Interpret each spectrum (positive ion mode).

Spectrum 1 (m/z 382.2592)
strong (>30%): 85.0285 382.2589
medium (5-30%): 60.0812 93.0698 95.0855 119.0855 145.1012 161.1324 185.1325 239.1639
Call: [M+H]+ of CAR 14:3;O, C21H35NO5 (rule-based lipid annotation). Only the carbons, unsaturation and extra oxygens of the chain are known. Elutes at 235 s.
Assigned peaks: 60.0812 = C3H10N+; 85.0285 = C4H5O2+; 93.0698 = C7H9+; 95.0855 = C7H11+; 119.0855 = C9H11+; 145.1012 = C11H13+; 161.1324 = C12H17+; 185.1325 = C14H17+ (C7H19NO5 lost); 239.1639 = C14H23O3+ (C7H13NO2 lost); 382.2589 = precursor

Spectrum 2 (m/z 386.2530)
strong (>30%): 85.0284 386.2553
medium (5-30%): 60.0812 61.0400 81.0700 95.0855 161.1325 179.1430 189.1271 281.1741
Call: acylcarnitine; CAR 13:2;O2; C20H35NO6; [M+H]+. Elutes at 232 s.
Assigned peaks: 60.0812 = C3H10N+; 81.0700 = C6H9+; 85.0284 = C4H5O2+; 95.0855 = C7H11+; 161.1325 = C12H17+; 179.1430 = C12H19O+; 189.1271 = C13H17O+ (C7H19NO5 lost); 281.1741 = C16H25O4+ (C4H11NO2 lost); 386.2553 = precursor

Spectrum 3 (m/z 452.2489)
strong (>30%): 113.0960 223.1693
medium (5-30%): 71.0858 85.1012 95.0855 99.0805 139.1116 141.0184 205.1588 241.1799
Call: Likely formula C20H34O10 ([M+NH4]+, ion C20H38NO10+). Elutes at 232 s.
Assigned peaks: 71.0858 = C5H11+; 85.1012 = C6H13+; 95.0855 = C7H11+; 99.0805 = C6H11O+; 113.0960 = C7H13O+; 139.1116 = C9H15O+; 141.0184 = C6H5O4+; 205.1588 = C14H21O+; 223.1693 = C14H23O2+; 241.1799 = C14H25O3+

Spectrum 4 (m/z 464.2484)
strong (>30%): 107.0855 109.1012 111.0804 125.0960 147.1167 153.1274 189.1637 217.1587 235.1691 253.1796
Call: Likely formula C21H34O10 ([M+NH4]+, ion C21H38NO10+). Elutes at 213 s.
Assigned peaks: 107.0855 = C8H11+; 109.1012 = C8H13+; 111.0804 = C7H11O+; 125.0960 = C8H13O+; 147.1167 = C11H15+; 153.1274 = C10H17O+; 189.1637 = C14H21+; 217.1587 = C15H21O+; 235.1691 = C15H23O2+; 253.1796 = C15H25O3+

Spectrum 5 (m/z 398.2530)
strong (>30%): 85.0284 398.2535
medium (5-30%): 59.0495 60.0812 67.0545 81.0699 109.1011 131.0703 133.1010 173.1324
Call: acylcarnitine; CAR 14:3;O2; C21H35NO6; [M+H]+. Elutes at 234 s.
Assigned peaks: 59.0495 = C3H7O+; 60.0812 = C3H10N+; 67.0545 = C5H7+; 81.0699 = C6H9+; 85.0284 = C4H5O2+; 109.1011 = C8H13+; 131.0703 = C6H11O3+; 133.1010 = C10H13+; 173.1324 = C13H17+; 398.2535 = precursor

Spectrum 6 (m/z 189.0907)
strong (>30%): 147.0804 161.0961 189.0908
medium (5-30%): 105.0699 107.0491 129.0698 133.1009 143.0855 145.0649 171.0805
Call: The ion is C12H13O2+. Elutes at 223 s.
Assigned peaks: 105.0699 = C8H9+ (C4H4O2 lost); 107.0491 = C7H7O+ (C5H6O lost); 129.0698 = C10H9+ (C2H4O2 lost); 133.1009 = C10H13+ (C2O2 lost); 143.0855 = C11H11+ (CH2O2 lost); 145.0649 = C10H9O+ (C2H4O lost); 147.0804 = C10H11O+ (C2H2O lost); 161.0961 = C11H13O+ (CO lost); 171.0805 = C12H11O+ (H2O lost); 189.0908 = precursor

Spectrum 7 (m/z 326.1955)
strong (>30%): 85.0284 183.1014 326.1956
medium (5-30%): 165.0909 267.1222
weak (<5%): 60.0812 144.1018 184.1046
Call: Fragments are those of a acylcarnitine. Mass fits CAR 10:3;O, C17H27NO5, as [M+H]+. Elutes at 239 s.
Assigned peaks: 60.0812 = C3H10N+; 85.0284 = C4H5O2+; 165.0909 = C10H13O2+ (C7H15NO3 lost); 183.1014 = C10H15O3+ (C7H13NO2 lost); 267.1222 = C14H19O5+ (C3H9N lost); 326.1956 = precursor

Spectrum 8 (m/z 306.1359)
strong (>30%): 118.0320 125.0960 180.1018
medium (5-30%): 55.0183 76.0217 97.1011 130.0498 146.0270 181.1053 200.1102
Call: Likely formula C13H23NO5S ([M+H]+, ion C13H24NO5S+). Elutes at 234 s.
Assigned peaks: 55.0183 = C3H3O+; 76.0217 = C2H6NS+; 97.1011 = C7H13+; 118.0320 = C4H8NOS+ (C9H16O4 lost); 125.0960 = C8H13O+ (C5H11NO4S lost); 130.0498 = C5H8NO3+ (C8H16O2S lost); 146.0270 = C5H8NO2S+ (C8H16O3 lost); 180.1018 = C10H14NO2+ (C3H10O3S lost); 200.1102 = C10H18NOS+ (C3H6O4 lost)

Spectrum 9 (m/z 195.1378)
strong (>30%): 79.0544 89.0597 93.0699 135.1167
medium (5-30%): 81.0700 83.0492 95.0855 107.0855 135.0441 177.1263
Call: The ion is C12H19O2+. May be an in-source fragment. Elutes at 232 s.
Assigned peaks: 79.0544 = C6H7+ (C6H12O2 lost); 81.0700 = C6H9+ (C6H10O2 lost); 83.0492 = C5H7O+ (C7H12O lost); 93.0699 = C7H9+ (C5H10O2 lost); 95.0855 = C7H11+ (C5H8O2 lost); 107.0855 = C8H11+ (C4H8O2 lost); 135.1167 = C10H15+ (C2H4O2 lost)

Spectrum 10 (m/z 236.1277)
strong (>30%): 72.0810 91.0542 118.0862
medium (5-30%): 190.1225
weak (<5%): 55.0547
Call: C13H17NO3, [M+H]+, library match (level 2). SMILES CC(C)C(NC(=O)Cc1ccccc1)C(=O)O. Elutes at 217 s.
Assigned peaks: 55.0547 = C4H7+ (C9H11NO3 lost); 72.0810 = C4H10N+ valine immonium; 91.0542 = C7H7+ benzyl/tropylium; 118.0862 = C5H12NO2+ (piece *NC(C(=O)O)C(C)C); 190.1225 = C12H16NO+ (CH2O2 lost)

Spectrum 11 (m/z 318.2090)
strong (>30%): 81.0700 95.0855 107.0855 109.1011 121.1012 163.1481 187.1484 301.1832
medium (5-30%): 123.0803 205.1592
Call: The ion is C16H32NO3S+. Elutes at 230 s.
Assigned peaks: 81.0700 = C6H9+; 95.0855 = C7H11+; 107.0855 = C8H11+; 109.1011 = C8H13+; 121.1012 = C9H13+ (C7H19NO3S lost); 123.0803 = C8H11O+ (C8H21NO2S lost); 163.1481 = C12H19+ (C4H13NO3S lost); 187.1484 = C14H19+ (C2H13NO3S lost); 205.1592 = C14H21O+ (C2H11NO2S lost); 301.1832 = C16H29O3S+ (NH3 lost)

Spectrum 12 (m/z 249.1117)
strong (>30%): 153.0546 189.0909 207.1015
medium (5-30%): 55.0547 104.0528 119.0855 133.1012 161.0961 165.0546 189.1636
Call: The ion is C14H17O4+. Elutes at 216 s.
Assigned peaks: 55.0547 = C4H7+ (C10H10O4 lost); 119.0855 = C9H11+ (C5H6O4 lost); 133.1012 = C10H13+ (C4H4O4 lost); 153.0546 = C8H9O3+ (C6H8O lost); 161.0961 = C11H13O+ (C3H4O3 lost); 165.0546 = C9H9O3+ (C5H8O lost); 189.0909 = C12H13O2+ (C2H4O2 lost); 207.1015 = C12H15O3+ (C2H2O lost)

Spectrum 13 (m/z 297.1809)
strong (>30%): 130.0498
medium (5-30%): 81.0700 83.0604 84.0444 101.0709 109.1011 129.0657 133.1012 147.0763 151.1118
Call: Likely formula C15H24N2O4 ([M+H]+, ion C15H25N2O4+). Elutes at 237 s.
Assigned peaks: 81.0700 = C6H9+; 83.0604 = C4H7N2+; 84.0444 = C4H6NO+; 101.0709 = C4H9N2O+ (C11H16O3 lost); 109.1011 = C8H13+ (C7H12N2O4 lost); 129.0657 = C5H9N2O2+ (C10H16O2 lost); 130.0498 = C5H8NO3+ (C10H17NO lost); 133.1012 = C10H13+ (C5H12N2O4 lost); 147.0763 = C5H11N2O3+ (C10H14O lost); 151.1118 = C10H15O+ (C5H10N2O3 lost)

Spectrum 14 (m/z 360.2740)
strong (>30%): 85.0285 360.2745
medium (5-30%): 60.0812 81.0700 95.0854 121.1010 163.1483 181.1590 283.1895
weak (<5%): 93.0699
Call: Lipid: CAR 12:0;O (C19H37NO5, [M+H]+). Elutes at 239 s.
Assigned peaks: 60.0812 = C3H10N+; 81.0700 = C6H9+; 85.0285 = C4H5O2+; 93.0699 = C7H9+; 95.0854 = C7H11+; 121.1010 = C9H13+; 163.1483 = C12H19+ (C7H19NO5 lost); 181.1590 = C12H21O+ (C7H17NO4 lost); 283.1895 = C16H27O4+ (C3H11NO lost); 360.2745 = precursor

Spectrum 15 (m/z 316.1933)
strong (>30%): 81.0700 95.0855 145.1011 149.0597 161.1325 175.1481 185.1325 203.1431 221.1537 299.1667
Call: Tentative composition C16H30NO3S+. Elutes at 230 s.
Assigned peaks: 81.0700 = C6H9+; 95.0855 = C7H11+; 145.1011 = C11H13+ (C5H17NO3S lost); 149.0597 = C9H9O2+ (C7H21NOS lost); 161.1325 = C12H17+ (C4H13NO3S lost); 175.1481 = C13H19+ (C3H11NO3S lost); 185.1325 = C14H17+ (C2H13NO3S lost); 203.1431 = C14H19O+ (C2H11NO2S lost); 221.1537 = C14H21O2+ (C2H9NOS lost); 299.1667 = C16H27O3S+ (NH3 lost)

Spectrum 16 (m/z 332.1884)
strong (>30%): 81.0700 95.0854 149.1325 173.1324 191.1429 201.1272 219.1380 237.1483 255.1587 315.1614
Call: The ion is C16H30NO4S+. Elutes at 228 s.
Assigned peaks: 81.0700 = C6H9+; 95.0854 = C7H11+; 149.1325 = C11H17+ (C5H13NO4S lost); 173.1324 = C13H17+ (C3H13NO4S lost); 191.1429 = C13H19O+ (C3H11NO3S lost); 201.1272 = C14H17O+ (C2H13NO3S lost); 219.1380 = C14H19O2+ (C2H11NO2S lost); 237.1483 = C14H21O3+ (C2H9NOS lost); 255.1587 = C14H23O4+ (C2H7NS lost); 315.1614 = C16H27O4S+ (NH3 lost)

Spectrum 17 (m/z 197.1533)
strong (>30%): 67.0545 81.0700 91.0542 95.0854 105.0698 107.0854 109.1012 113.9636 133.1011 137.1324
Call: The ion is C12H21O2+. Elutes at 240 s.
Assigned peaks: 67.0545 = C5H7+ (C7H14O2 lost); 81.0700 = C6H9+ (C6H12O2 lost); 91.0542 = C7H7+ (C5H14O2 lost); 95.0854 = C7H11+ (C5H10O2 lost); 105.0698 = C8H9+ (C4H12O2 lost); 107.0854 = C8H11+ (C4H10O2 lost); 109.1012 = C8H13+ (C4H8O2 lost); 133.1011 = C10H13+ (C2H8O2 lost); 137.1324 = C10H17+ (C2H4O2 lost)

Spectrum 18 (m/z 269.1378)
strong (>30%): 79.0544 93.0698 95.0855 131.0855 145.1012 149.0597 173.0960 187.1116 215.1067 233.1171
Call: The ion is C14H21O5+. Elutes at 223 s.
Assigned peaks: 79.0544 = C6H7+ (C8H14O5 lost); 93.0698 = C7H9+ (C7H12O5 lost); 95.0855 = C7H11+ (C7H10O5 lost); 131.0855 = C10H11+ (C4H10O5 lost); 145.1012 = C11H13+ (C3H8O5 lost); 149.0597 = C9H9O2+ (C5H12O3 lost); 173.0960 = C12H13O+ (C2H8O4 lost); 187.1116 = C13H15O+ (CH6O4 lost); 215.1067 = C14H15O2+ (3 H2O lost); 233.1171 = C14H17O3+ (2 H2O lost)

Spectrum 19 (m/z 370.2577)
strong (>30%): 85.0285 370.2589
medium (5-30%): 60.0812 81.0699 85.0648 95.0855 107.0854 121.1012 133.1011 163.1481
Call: Lipid: CAR 13:2;O (C20H35NO5, [M+H]+). Elutes at 232 s.
Assigned peaks: 60.0812 = C3H10N+; 81.0699 = C6H9+; 85.0285 = C4H5O2+; 85.0648 = C5H9O+; 95.0855 = C7H11+; 107.0854 = C8H11+; 121.1012 = C9H13+; 133.1011 = C10H13+; 163.1481 = C12H19+; 370.2589 = precursor

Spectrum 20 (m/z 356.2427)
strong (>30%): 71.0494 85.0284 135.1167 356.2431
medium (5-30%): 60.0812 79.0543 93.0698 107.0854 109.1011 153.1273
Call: [M+H]+ of CAR 12:2;O, C19H33NO5 (rule-based lipid annotation). Elutes at 239 s.
Assigned peaks: 60.0812 = C3H10N+; 71.0494 = C4H7O+; 79.0543 = C6H7+; 85.0284 = C4H5O2+; 93.0698 = C7H9+; 107.0854 = C8H11+; 109.1011 = C8H13+; 135.1167 = C10H15+; 153.1273 = C10H17O+; 356.2431 = precursor

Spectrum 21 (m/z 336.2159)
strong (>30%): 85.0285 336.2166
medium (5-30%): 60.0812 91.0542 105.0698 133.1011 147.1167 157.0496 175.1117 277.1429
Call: The ion is C19H30NO4+. Likely class: Fatty Acyls. Elutes at 238 s.
Assigned peaks: 60.0812 = C3H10N+; 85.0285 = C4H5O2+; 91.0542 = C7H7+; 105.0698 = C8H9+; 133.1011 = C10H13+; 147.1167 = C11H15+ (C8H15NO4 lost); 157.0496 = C7H9O4+ (C12H21N lost); 175.1117 = C12H15O+ (C7H15NO3 lost); 277.1429 = C16H21O4+ (C3H9N lost); 336.2166 = precursor

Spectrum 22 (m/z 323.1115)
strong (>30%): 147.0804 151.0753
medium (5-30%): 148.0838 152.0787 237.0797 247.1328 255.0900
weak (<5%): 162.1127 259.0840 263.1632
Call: No confident match or formula. Elutes at 222 s.

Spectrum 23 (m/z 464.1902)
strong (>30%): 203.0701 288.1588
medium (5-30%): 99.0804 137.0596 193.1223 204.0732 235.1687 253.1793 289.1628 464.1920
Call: Likely formula C23H29NO9 ([M+H]+, ion C23H30NO9+). Elutes at 221 s.
Assigned peaks: 99.0804 = C6H11O+; 137.0596 = C8H9O2+; 193.1223 = C12H17O2+; 203.0701 = C12H11O3+; 235.1687 = C15H23O2+; 253.1793 = C15H25O3+; 288.1588 = C17H22NO3+ (C6H8O6 lost); 464.1920 = precursor
Structure candidates for C23H29NO9 [M+H]+, most likely first: 0.21 COc1cc(C=CC=CC(=O)N2CCCCC2)ccc1OC1OC(C(=O)O)C(O)C(O)C1O (in silico); 0.03 COc1ccc(C=CC=CC(=O)N2CCCCC2)cc1OC1OC(C(=O)O)C(O)C(O)C1O (in silico); 0.76 something else

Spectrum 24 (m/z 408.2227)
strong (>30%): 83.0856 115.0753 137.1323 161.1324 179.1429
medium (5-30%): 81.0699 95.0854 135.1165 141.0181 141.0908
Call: Likely formula C18H30O9 ([M+NH4]+, ion C18H34NO9+). Elutes at 223 s.
Assigned peaks: 81.0699 = C6H9+; 83.0856 = C6H11+; 95.0854 = C7H11+; 115.0753 = C6H11O2+; 135.1165 = C10H15+; 137.1323 = C10H17+; 141.0181 = C6H5O4+; 141.0908 = C8H13O2+; 161.1324 = C12H17+; 179.1429 = C12H19O+

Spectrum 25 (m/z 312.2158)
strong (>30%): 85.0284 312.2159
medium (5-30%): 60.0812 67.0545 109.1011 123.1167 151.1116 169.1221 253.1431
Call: Lipid: CAR 10:2 (C17H29NO4, [M+H]+). Elutes at 236 s.
Assigned peaks: 60.0812 = C3H10N+; 67.0545 = C5H7+; 85.0284 = C4H5O2+; 109.1011 = C8H13+; 123.1167 = C9H15+ (C8H15NO4 lost); 151.1116 = C10H15O+ (C7H15NO3 lost); 169.1221 = C10H17O2+ (C7H13NO2 lost); 253.1431 = C14H21O4+ (C3H9N lost); 312.2159 = precursor

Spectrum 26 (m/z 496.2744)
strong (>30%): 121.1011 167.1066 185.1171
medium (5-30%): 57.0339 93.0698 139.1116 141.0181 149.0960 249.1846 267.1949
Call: Likely formula C22H38O11 ([M+NH4]+, ion C22H42NO11+). Elutes at 218 s.
Assigned peaks: 57.0339 = C3H5O+; 93.0698 = C7H9+; 121.1011 = C9H13+; 139.1116 = C9H15O+; 141.0181 = C6H5O4+; 149.0960 = C10H13O+; 167.1066 = C10H15O2+; 185.1171 = C10H17O3+; 249.1846 = C16H25O2+; 267.1949 = C16H27O3+

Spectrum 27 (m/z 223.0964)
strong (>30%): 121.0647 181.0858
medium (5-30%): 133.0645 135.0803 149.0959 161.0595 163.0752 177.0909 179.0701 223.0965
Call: The ion is C12H15O4+. Elutes at 223 s.
Assigned peaks: 121.0647 = C8H9O+ (C4H6O3 lost); 133.0645 = C9H9O+ (C3H6O3 lost); 135.0803 = C9H11O+ (C3H4O3 lost); 149.0959 = C10H13O+ (C2H2O3 lost); 161.0595 = C10H9O2+ (C2H6O2 lost); 163.0752 = C10H11O2+ (C2H4O2 lost); 177.0909 = C11H13O2+ (CH2O2 lost); 179.0701 = C10H11O3+ (C2H4O lost); 181.0858 = C10H13O3+ (C2H2O lost); 223.0965 = precursor

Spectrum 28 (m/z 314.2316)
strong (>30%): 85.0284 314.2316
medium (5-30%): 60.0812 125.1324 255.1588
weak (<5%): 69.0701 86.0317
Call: [M+H]+ of CAR 10:1, C17H31NO4 (rule-based lipid annotation). Elutes at 239 s.
Assigned peaks: 60.0812 = C3H10N+; 85.0284 = C4H5O2+; 125.1324 = C9H17+ (C8H15NO4 lost); 255.1588 = C14H23O4+ (C3H9N lost); 314.2316 = precursor

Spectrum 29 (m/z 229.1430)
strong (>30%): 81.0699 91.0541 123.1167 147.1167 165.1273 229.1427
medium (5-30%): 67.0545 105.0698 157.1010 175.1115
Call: C12H20O4, seen as [M+H]+: FA 12:2;O2. Elutes at 242 s.
Assigned peaks: 67.0545 = C5H7+ (C7H14O4 lost); 81.0699 = C6H9+ (C6H12O4 lost); 91.0541 = C7H7+ (C5H14O4 lost); 105.0698 = C8H9+ (C4H12O4 lost); 123.1167 = C9H15+ (C3H6O4 lost); 147.1167 = C11H15+ (CH6O4 lost); 157.1010 = C12H13+ (H8O4 lost); 165.1273 = C11H17O+ (CH2O2 + H2O lost); 175.1115 = C12H15O+ (3 H2O lost); 229.1427 = precursor

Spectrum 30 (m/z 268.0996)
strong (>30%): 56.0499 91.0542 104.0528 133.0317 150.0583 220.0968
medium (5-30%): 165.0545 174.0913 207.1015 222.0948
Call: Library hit: CSCCC(NC(=O)Cc1ccccc1)C(=O)O; C13H17NO3S; [M+H]+. Elutes at 217 s.
Assigned peaks: 56.0499 = C3H6N+; 91.0542 = C7H7+ benzyl/tropylium; 104.0528 = C4H10NS+ (C9H8O3 lost); 133.0317 = C5H9O2S+ (piece *C(CCSC)C(=O)O); 150.0583 = C5H12NO2S+ (piece *NC(CCSC)C(=O)O); 174.0913 = C11H12NO+ (C2H6O2S lost); 220.0968 = C12H14NO3+ (CH4S lost); 222.0948 = C12H16NOS+ (CH2O2 lost)

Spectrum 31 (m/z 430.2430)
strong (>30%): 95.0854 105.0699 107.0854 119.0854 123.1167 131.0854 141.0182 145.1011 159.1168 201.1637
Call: Likely formula C21H32O8 ([M+NH4]+, ion C21H36NO8+). Elutes at 218 s.
Assigned peaks: 95.0854 = C7H11+; 105.0699 = C8H9+; 107.0854 = C8H11+; 119.0854 = C9H11+; 123.1167 = C9H15+; 131.0854 = C10H11+; 141.0182 = C6H5O4+; 145.1011 = C11H13+; 159.1168 = C12H15+; 201.1637 = C15H21+

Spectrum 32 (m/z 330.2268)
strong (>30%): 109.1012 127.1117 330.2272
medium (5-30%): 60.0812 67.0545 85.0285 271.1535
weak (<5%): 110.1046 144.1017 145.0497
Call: Likely formula C17H31NO5 ([M+H]+, ion C17H32NO5+). Elutes at 214 s.
Assigned peaks: 60.0812 = C3H10N+; 67.0545 = C5H7+; 85.0285 = C4H5O2+; 109.1012 = C8H13+; 127.1117 = C8H15O+; 144.1017 = C7H14NO2+ (C10H18O3 lost); 271.1535 = C14H23O5+ (C3H9N lost); 330.2272 = precursor

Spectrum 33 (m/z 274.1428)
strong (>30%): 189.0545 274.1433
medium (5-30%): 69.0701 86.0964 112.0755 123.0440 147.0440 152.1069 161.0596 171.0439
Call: The ion is C16H20NO3+. Elutes at 231 s.
Assigned peaks: 69.0701 = C5H9+; 86.0964 = C5H12N+ (C11H8O3 lost); 112.0755 = C6H10NO+ (C10H10O2 lost); 123.0440 = C7H7O2+ (C9H13NO lost); 147.0440 = C9H7O2+ (C7H13NO lost); 152.1069 = C9H14NO+ (C7H6O2 lost); 161.0596 = C10H9O2+ (C6H11NO lost); 171.0439 = C11H7O2+ (C5H13NO lost); 189.0545 = C11H9O3+ (C5H11N lost); 274.1433 = precursor

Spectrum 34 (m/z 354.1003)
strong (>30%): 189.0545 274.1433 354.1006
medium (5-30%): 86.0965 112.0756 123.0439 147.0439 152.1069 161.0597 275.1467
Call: Likely formula C16H19NO6S ([M+H]+, ion C16H20NO6S+). Elutes at 232 s.
Assigned peaks: 86.0965 = C5H12N+; 112.0756 = C6H10NO+; 123.0439 = C7H7O2+; 147.0439 = C9H7O2+; 152.1069 = C9H14NO+; 161.0597 = C10H9O2+ (C6H11NO4S lost); 189.0545 = C11H9O3+ (C5H11NO3S lost); 274.1433 = C16H20NO3+ (SO3 lost); 354.1006 = precursor
Structure candidates for C16H19NO6S [M+H]+, most likely first: 0.08 O=C(C=CC=Cc1ccc(O)c(OS(=O)(=O)O)c1)N1CCCCC1 (in silico); 0.07 O=C(C=CC=Cc1ccc(OS(=O)(=O)O)c(O)c1)N1CCCCC1 (in silico); 0.85 something else

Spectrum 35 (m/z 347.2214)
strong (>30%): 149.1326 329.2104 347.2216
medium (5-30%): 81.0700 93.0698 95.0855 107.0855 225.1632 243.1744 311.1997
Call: The ion is C21H31O4+. Elutes at 230 s.
Assigned peaks: 81.0700 = C6H9+; 93.0698 = C7H9+; 95.0855 = C7H11+; 107.0855 = C8H11+; 149.1326 = C11H17+ (C10H14O4 lost); 225.1632 = C17H21+ (C4H10O4 lost); 243.1744 = C17H23O+ (C4H8O3 lost); 311.1997 = C21H27O2+ (2 H2O lost); 329.2104 = C21H29O3+ (H2O lost); 347.2216 = precursor

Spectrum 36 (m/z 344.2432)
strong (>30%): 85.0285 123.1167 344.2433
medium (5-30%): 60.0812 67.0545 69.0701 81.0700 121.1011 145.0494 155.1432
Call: Level 3: CAR 11:1;O | C18H33NO5 | [M+H]+. Elutes at 224 s.
Assigned peaks: 60.0812 = C3H10N+; 67.0545 = C5H7+; 69.0701 = C5H9+; 81.0700 = C6H9+; 85.0285 = C4H5O2+; 121.1011 = C9H13+; 123.1167 = C9H15+; 145.0494 = C6H9O4+ (C12H25NO lost); 155.1432 = C10H19O+ (C8H15NO4 lost); 344.2433 = precursor

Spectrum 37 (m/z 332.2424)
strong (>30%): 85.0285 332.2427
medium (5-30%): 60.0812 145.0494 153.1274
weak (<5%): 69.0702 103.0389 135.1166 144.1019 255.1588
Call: CAR 10:0;O, C17H33NO5, [M+H]+; acylcarnitine by its class-specific fragments. Elutes at 233 s.
Assigned peaks: 60.0812 = C3H10N+; 85.0285 = C4H5O2+; 103.0389 = C4H7O3+; 135.1166 = C10H15+ (C7H19NO5 lost); 144.1019 = C7H14NO2+ (C10H20O3 lost); 145.0494 = C6H9O4+ (C11H25NO lost); 153.1274 = C10H17O+ (C7H17NO4 lost); 255.1588 = C14H23O4+ (C3H11NO lost); 332.2427 = precursor

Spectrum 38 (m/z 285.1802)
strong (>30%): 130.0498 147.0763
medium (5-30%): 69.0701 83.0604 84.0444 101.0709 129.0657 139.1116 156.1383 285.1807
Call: The ion is C14H25N2O4+. Elutes at 225 s.
Assigned peaks: 69.0701 = C5H9+; 83.0604 = C4H7N2+; 84.0444 = C4H6NO+; 101.0709 = C4H9N2O+ (C10H16O3 lost); 129.0657 = C5H9N2O2+ (C9H16O2 lost); 130.0498 = C5H8NO3+ (C9H17NO lost); 139.1116 = C9H15O+ (C5H10N2O3 lost); 147.0763 = C5H11N2O3+ (C9H14O lost); 156.1383 = C9H18NO+ (C5H7NO3 lost); 285.1807 = precursor

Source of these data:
Organism: Homo sapiens
MS platform: Q Exactive
Material: urine
Method: C18 RP-UHPLC, positive mode, Q Exactive
Data set: IIN - Seed Urine Data
